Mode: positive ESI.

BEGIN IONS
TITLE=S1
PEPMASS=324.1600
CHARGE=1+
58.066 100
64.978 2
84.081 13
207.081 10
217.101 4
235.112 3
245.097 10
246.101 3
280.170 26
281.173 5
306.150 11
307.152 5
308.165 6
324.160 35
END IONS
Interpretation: Likely formula C20H21NO3 ([M+H]+, ion C20H22NO3+). Observed at 3.0 min.
Ranked candidates for C20H21NO3 [M+H]+: CN(C)CCC=C1c2ccccc2COc2ccc(C(=O)O)cc21: 0.40 | other: 0.60
Assigned peaks: 58.066 C3H8N+ | 84.081 C5H10N+ | 207.081 C15H11O+ loss of C5H11NO2 | 217.101 C17H13+ loss of C3H9NO3 | 245.097 C18H13O+ loss of C2H9NO2 | 280.170 C19H22NO+ loss of CO2 | 306.150 C20H20NO2+ loss of H2O | 324.160 precursor

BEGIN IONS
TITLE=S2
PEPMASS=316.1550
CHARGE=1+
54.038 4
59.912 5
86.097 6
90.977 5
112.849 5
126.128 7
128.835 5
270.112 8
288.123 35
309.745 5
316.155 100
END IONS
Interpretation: Ion formula C18H22NO4+; adduct and structure open. Observed at 3.0 min.
Ranked candidates for C18H23NO5 [M+H-H2O]+: CCOC(=O)C1=C(C)NC(C)=C(C(=O)OCC)C1c1ccc(C)o1: 0.30 | other: 0.70
Assigned peaks: 86.097 C5H12N+ | 126.128 C8H16N+ loss of C10H6O4 | 270.112 C16H16NO3+ loss of C2H6O | 288.123 C16H18NO4+ loss of C2H4 | 316.155 precursor

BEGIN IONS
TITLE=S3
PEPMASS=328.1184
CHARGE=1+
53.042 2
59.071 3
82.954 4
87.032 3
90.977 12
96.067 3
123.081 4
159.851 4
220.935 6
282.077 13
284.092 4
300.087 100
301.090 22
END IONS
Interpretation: Likely formula C18H17NO5 ([M+H]+, ion C18H18NO5+). Observed at 3.9 min.
Assigned peaks: 282.077 C16H12NO4+ loss of C2H6O | 300.087 C16H14NO5+ loss of C2H4

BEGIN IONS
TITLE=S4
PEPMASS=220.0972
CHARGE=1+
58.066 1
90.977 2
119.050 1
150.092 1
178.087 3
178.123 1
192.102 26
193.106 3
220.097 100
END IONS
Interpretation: Ion formula probably C12H14NO3+. Observed at 0.5 min.
Assigned peaks: 150.092 C9H12NO+ loss of C3H2O2 | 178.087 C10H12NO2+ loss of C2H2O | 192.102 C11H14NO2+ loss of CO | 220.097 precursor

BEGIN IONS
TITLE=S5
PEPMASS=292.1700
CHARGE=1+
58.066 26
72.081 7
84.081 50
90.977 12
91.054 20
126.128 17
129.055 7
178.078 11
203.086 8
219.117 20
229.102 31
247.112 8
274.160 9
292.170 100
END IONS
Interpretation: Likely formula C20H21NO ([M+H]+, ion C20H22NO+). Observed at 3.3 min.
Ranked candidates for C20H21NO [M+H]+: CN(C)CCC=C1c2ccccc2C2OC2c2ccccc21: 0.22 | CN(C)CCC=C1c2ccccc2CC(=O)c2ccccc21 (in silico): 0.06 | CN(C)CC1CC2=C(O1)c1ccccc1Cc1ccccc12: 0.03 | other: 0.69
Assigned peaks: 58.066 C3H8N+ | 72.081 C4H10N+ | 84.081 C5H10N+ | 91.054 C7H7+ | 126.128 C8H16N+ loss of C12H6O | 178.078 C14H10+• | 203.086 C16H11+ loss of C4H11NO | 219.117 C17H15+ loss of C3H7NO | 229.102 C18H13+ loss of C2H9NO | 247.112 C18H15O+ loss of C2H7N | 274.160 C20H20N+ loss of H2O | 292.170 precursor

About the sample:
Acquired on: Q Exactive
Sample: run type: pooled QC
Title: U19 T1000 Serum Untargeted Metabolomics
